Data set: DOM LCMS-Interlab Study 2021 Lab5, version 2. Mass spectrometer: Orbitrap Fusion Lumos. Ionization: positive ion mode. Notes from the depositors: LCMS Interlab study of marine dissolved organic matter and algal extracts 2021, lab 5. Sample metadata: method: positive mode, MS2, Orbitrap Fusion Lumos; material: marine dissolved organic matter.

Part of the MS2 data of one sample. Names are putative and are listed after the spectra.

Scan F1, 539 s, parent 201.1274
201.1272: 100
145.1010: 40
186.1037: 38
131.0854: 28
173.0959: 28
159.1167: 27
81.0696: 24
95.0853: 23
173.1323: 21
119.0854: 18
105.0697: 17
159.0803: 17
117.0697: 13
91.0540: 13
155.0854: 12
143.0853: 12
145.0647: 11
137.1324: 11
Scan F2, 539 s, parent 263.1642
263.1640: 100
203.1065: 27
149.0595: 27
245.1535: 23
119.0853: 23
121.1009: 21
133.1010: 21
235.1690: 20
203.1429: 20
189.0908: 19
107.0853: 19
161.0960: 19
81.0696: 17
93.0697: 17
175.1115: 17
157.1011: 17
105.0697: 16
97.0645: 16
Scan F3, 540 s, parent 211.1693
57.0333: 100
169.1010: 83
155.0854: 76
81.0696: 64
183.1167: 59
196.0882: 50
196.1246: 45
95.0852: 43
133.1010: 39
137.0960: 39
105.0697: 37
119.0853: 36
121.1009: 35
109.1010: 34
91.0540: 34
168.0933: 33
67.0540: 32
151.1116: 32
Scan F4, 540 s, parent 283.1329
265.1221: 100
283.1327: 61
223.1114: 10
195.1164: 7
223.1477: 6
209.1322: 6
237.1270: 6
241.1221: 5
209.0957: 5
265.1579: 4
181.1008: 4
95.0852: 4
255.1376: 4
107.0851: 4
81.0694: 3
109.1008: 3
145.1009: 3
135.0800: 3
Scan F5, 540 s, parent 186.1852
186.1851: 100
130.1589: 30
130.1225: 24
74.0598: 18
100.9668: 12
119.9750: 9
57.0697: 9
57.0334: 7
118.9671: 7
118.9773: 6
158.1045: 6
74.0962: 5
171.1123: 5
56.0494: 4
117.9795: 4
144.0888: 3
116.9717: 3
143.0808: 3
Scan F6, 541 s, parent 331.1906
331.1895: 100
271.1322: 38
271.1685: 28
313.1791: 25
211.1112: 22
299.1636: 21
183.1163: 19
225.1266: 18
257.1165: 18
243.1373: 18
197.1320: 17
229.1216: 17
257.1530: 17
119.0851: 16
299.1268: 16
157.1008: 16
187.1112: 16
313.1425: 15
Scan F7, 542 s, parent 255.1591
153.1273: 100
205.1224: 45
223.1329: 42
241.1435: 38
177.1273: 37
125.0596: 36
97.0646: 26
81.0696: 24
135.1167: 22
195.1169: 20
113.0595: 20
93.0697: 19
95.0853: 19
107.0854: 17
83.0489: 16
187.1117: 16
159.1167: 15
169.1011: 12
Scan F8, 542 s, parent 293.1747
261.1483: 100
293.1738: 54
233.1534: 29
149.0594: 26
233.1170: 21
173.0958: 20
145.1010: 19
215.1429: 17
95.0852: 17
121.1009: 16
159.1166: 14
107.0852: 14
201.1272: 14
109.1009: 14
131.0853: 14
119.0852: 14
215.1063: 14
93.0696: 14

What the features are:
F1 (201.1274): Composition C14H17O+; not identified further.
Peaks:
  81.0696 C6H9+
  91.0540 C7H7+
  95.0853 C7H11+
  105.0697 C8H9+ (C6H8O lost)
  117.0697 C9H9+ (C5H8O lost)
  119.0854 C9H11+ (C5H6O lost)
  131.0854 C10H11+ (C4H6O lost)
  143.0853 C11H11+ (C3H6O lost)
  145.0647 C10H9O+ (C4H8 lost)
  145.1010 C11H13+ (C3H4O lost)
  155.0854 C12H11+ (C2H6O lost)
  159.0803 C11H11O+ (C3H6 lost)
  159.1167 C12H15+ (C2H2O lost)
  173.0959 C12H13O+ (C2H4 lost)
  173.1323 C13H17+ (CO lost)
  186.1037 C13H14O+•
  201.1272 C14H17O+ precursor
F2 (263.1642): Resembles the [M+H-H2O]+ spectrum of artemisinin (CC1CCC2C(C)C(=O)OC3OC4(C)CCC1C32OO4, m/z 265.1434); the precursor differs by +CH2 -O. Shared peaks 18, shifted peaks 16. That gives C16H23O3+. The formula is firmer than the structure.
Peaks:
  81.0696 C6H9+
  93.0697 C7H9+
  97.0645 C6H9O+
  105.0697 C8H9+
  107.0853 C8H11+
  119.0853 C9H11+
  121.1009 C9H13+
  133.1010 C10H13+
  157.1011 C12H13+
  161.0960 C11H13O+
  175.1115 C12H15O+ (C4H8O2 lost)
  189.0908 C12H13O2+ (C4H10O lost)
  203.1429 C14H19O+ (C2H4O2 lost)
  235.1690 C15H23O2+ (CO lost)
  245.1535 C16H21O2+ (H2O lost)
  263.1640 C16H23O3+ precursor
F3 (211.1693): C13H23O2+; most likely C13H22O2 as [M+H]+. No structure assigned. (p = 0.95).
Peaks:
  57.0333 C3H5O+
  67.0540 C5H7+
  81.0696 C6H9+
  91.0540 C7H7+
  95.0852 C7H11+
  105.0697 C8H9+
  109.1010 C8H13+
  121.1009 C9H13+ (C4H10O2 lost)
  133.1010 C10H13+ (C3H10O2 lost)
  137.0960 C9H13O+ (C4H10O lost)
  151.1116 C10H15O+ (C3H8O lost)
F4 (283.1329): Composition C18H19O3+; not identified further. Possibly formed in the source.
Peaks:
  95.0852 C7H11+
  181.1008 C14H13+
  195.1164 C15H15+ (C3H4O3 lost)
  209.0957 C15H13O+ (C3H6O2 lost)
  209.1322 C16H17+ (C2H2O3 lost)
  223.1114 C16H15O+ (C2H4O2 lost)
  237.1270 C17H17O+ (CH2O2 lost)
  241.1221 C16H17O2+ (C2H2O lost)
  265.1221 C18H17O2+ (H2O lost)
  283.1327 C18H19O3+ precursor
F5 (186.1852): C11H24NO+; most likely C11H23NO as [M+H]+. No structure assigned.
Structure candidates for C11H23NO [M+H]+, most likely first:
  N,N-dibutylpropanamide, CCCCN(CCCC)C(=O)CC (0.25)
  not listed (0.75)
Peaks:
  56.0494 C3H6N+
  57.0334 C3H5O+
  57.0697 C4H9+
  74.0598 C3H8NO+
  74.0962 C4H12N+
  130.1225 C7H16NO+ (C4H8 lost)
  130.1589 C8H20N+ (C3H4O lost)
  186.1851 C11H24NO+ precursor
F6 (331.1906): Composition C20H27O4+; not identified further. (p = 0.99).
Peaks:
  119.0851 C9H11+
  157.1008 C12H13+
  183.1163 C14H15+
  187.1112 C13H15O+
  197.1320 C15H17+
  211.1112 C15H15O+
  225.1266 C16H17O+
  229.1216 C15H17O2+
  243.1373 C16H19O2+ (C4H8O2 lost)
  257.1165 C16H17O3+ (C4H10O lost)
  257.1530 C17H21O2+ (C3H6O2 lost)
  271.1322 C17H19O3+ (C3H8O lost)
  271.1685 C18H23O2+ (C2H4O2 lost)
  299.1636 C19H23O3+ (CH4O lost)
  313.1791 C20H25O3+ (H2O lost)
  331.1895 C20H27O4+ precursor
F7 (255.1591): Composition C14H23O4+; not identified further. (p = 1.00).
Peaks:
  81.0696 C6H9+
  83.0489 C5H7O+
  93.0697 C7H9+
  95.0853 C7H11+
  97.0646 C6H9O+
  107.0854 C8H11+
  113.0595 C6H9O2+
  125.0596 C7H9O2+
  135.1167 C10H15+
  153.1273 C10H17O+
  159.1167 C12H15+ (C2H8O4 lost)
  169.1011 C13H13+ (CH10O4 lost)
  177.1273 C12H17O+ (C2H6O3 lost)
  187.1117 C13H15O+ (CH8O3 lost)
  205.1224 C13H17O2+ (CH6O2 lost)
  223.1329 C13H19O3+ (CH4O lost)
  241.1435 C13H21O4+ (CH2 lost)
F8 (293.1747): Composition C17H25O4+; not identified further.
Peaks:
  93.0696 C7H9+
  95.0852 C7H11+
  107.0852 C8H11+
  109.1009 C8H13+
  119.0852 C9H11+
  121.1009 C9H13+
  131.0853 C10H11+
  145.1010 C11H13+
  149.0594 C9H9O2+
  159.1166 C12H15+
  173.0958 C12H13O+
  201.1272 C14H17O+ (C3H8O3 lost)
  215.1063 C14H15O2+ (C3H10O2 lost)
  215.1429 C15H19O+ (C2H6O3 lost)
  233.1170 C14H17O3+ (C3H8O lost)
  233.1534 C15H21O2+ (C2H4O2 lost)
  261.1483 C16H21O3+ (CH4O lost)
  293.1738 C17H25O4+ precursor
